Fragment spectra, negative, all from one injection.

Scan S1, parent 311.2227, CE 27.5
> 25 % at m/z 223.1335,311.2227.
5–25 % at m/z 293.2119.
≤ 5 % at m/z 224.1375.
Ion formula C18H31O4-; adduct and structure open. (p = 1.00).
Peak assignments: 223.1335: C13H19O3- loss of C5H12O; 293.2119: C18H29O3- loss of H2O; 311.2227: C18H31O4- precursor

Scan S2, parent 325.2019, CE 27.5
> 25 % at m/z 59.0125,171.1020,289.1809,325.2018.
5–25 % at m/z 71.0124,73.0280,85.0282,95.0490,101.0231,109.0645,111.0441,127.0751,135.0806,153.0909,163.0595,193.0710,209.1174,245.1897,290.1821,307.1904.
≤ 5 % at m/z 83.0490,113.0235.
Likely formula C18H30O5 ([M-H]-, ion C18H29O5-). Likely class: Fatty Acyls. (p = 0.99).
Chance of each structure for C18H30O5 [M-H]-: CCC1C(=O)CC(O)C1C=CC(O)CCCCCCCC(=O)O: 22%; 9-epi-9-E1t-PhytoP, CCC1C(O)CC(=O)C1C=CC(O)CCCCCCCC(=O)O: 8%; 16-E1c-PhytoP, CCC(O)C=CC1C(O)CC(=O)C1CCCCCCCC(=O)O: 6%; 2,3-Dinor-PGE1, CCCCCC(O)C=CC1C(O)CC(=O)C1CCCCC(=O)O: 5%; not listed: 59%
Peak assignments: 171.1020: C9H15O3-; 289.1809: C18H25O3- loss of 2 H2O; 325.2018: C18H29O5- precursor

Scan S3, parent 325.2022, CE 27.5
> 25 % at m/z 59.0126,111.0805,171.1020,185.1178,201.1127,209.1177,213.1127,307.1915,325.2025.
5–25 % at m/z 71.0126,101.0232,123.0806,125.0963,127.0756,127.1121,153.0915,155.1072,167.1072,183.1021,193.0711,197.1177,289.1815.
Likely formula C18H30O5 ([M-H]-, ion C18H29O5-). (p = 0.98).
Peak assignments: 127.1121: C8H15O-; 153.0915: C9H13O2-; 155.1072: C9H15O2-; 167.1072: C10H15O2-; 171.1020: C9H15O3-; 183.1021: C10H15O3-; 185.1178: C10H17O3-; 197.1177: C11H17O3-; 201.1127: C10H17O4-; 209.1177: C12H17O3-; 213.1127: C11H17O4-; 289.1815: C18H25O3- loss of 2 H2O; 307.1915: C18H27O4- loss of H2O; 325.2025: C18H29O5- precursor

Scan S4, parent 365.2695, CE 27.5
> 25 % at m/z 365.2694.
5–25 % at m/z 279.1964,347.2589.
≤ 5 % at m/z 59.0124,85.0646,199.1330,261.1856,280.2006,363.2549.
Ion formula C22H37O4-; adduct and structure open. (p = 1.00).
Peak assignments: 261.1856: C17H25O2-; 279.1964: C17H27O3- loss of C5H10O; 347.2589: C22H35O3- loss of H2O; 365.2694: C22H37O4- precursor

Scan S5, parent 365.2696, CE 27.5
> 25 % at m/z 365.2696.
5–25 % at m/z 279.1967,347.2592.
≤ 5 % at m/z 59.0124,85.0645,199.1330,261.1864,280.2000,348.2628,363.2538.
Ion formula C22H37O4-; adduct and structure open. (p = 1.00).
Peak assignments: 261.1864: C17H25O2-; 279.1967: C17H27O3- loss of C5H10O; 347.2592: C22H35O3- loss of H2O; 365.2696: C22H37O4- precursor

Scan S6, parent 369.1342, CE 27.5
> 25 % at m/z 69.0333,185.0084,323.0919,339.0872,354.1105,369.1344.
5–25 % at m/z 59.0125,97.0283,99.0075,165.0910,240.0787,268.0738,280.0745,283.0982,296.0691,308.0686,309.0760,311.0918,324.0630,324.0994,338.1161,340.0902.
Likely formula C21H22O6 ([M-H]-, ion C21H21O6-). (p = 0.96).
Peak assignments: 240.0787: C15H12O3-•; 268.0738: C16H12O4-•; 280.0745: C17H12O4-•; 283.0982: C17H15O4- loss of C4H6O2; 296.0691: C17H12O5-•; 308.0686: C18H12O5-•; 323.0919: C19H15O5- loss of C2H6O; 338.1161: C20H18O5-•; 339.0872: C19H15O6- loss of C2H6; 354.1105: C20H18O6-•; 369.1344: C21H21O6- precursor

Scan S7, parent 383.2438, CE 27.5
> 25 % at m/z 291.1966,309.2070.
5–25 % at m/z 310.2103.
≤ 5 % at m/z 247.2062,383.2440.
Ion formula C21H35O6-; adduct and structure open. Likely class: Fatty Acyls. (p = 1.00).
Peak assignments: 247.2062: C17H27O-; 291.1966: C18H27O3- loss of C3H8O3; 309.2070: C18H29O4- loss of C3H6O2; 383.2440: C21H35O6- precursor

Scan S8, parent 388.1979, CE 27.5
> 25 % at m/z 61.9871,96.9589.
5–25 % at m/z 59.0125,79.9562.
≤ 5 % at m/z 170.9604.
Unassigned.

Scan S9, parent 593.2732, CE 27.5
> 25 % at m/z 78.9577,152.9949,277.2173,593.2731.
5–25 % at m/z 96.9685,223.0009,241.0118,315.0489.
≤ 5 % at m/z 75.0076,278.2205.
lysophosphatidylinositol; LPI 18:3; C27H47O12P; [M-H]-. The chain is known only by its carbons and double bonds.
Peak assignments: 223.0009: C6H8O7P-; 241.0118: C6H10O8P-; 277.2173: C18H29O2-; 315.0489: C9H16O10P-; 593.2731: C27H46O12P- precursor

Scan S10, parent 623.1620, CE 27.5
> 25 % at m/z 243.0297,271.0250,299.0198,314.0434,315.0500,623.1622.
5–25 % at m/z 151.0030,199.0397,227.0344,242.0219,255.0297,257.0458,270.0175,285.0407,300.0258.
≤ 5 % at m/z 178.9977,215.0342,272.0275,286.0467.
isorhamnetin-3-O-rutinoside, COc1cc(-c2oc3cc(O)cc(O)c3c(=O)c2OC2OC(COC3OC(C)C(O)C(O)C3O)C(O)C(O)C2O)ccc1O or a close isomer (C28H32O16, [M-H]-). Likely class: Flavonoids. (p = 0.99).
Chance of each structure for C28H32O16 [M-H]-: isorhamnetin-3-O-rutinoside, COc1cc(-c2oc3cc(O)cc(O)c3c(=O)c2OC2OC(COC3OC(C)C(O)C(O)C3O)C(O)C(O)C2O)ccc1O: 49%; Isorhamnetin 3-O-neohesperidoside, COc1cc(-c2oc3cc(O)cc(O)c3c(=O)c2OC2OC(CO)C(O)C(O)C2OC2OC(C)C(O)C(O)C2O)ccc1O: 8%; COc1cc(-c2oc3cc(O)cc(O)c3c(=O)c2OC2OC(CO)C(OC3OC(C)C(O)C(O)C3O)C(O)C2O)ccc1O: 5%; not listed: 38%
Peak assignments: 199.0397: C12H7O3-; 227.0344: C13H7O4-; 243.0297: C13H7O5-; 257.0458: C14H9O5-; 285.0407: C15H9O6-; 314.0434: C16H10O7-•; 623.1622: C28H31O16- precursor

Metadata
Source given for the study: Opuntia dillenii
Mass spectrometer: Q Exactive
Study: Reference metabolome of Opuntia dillenii, several tissues, redundant spectra removed
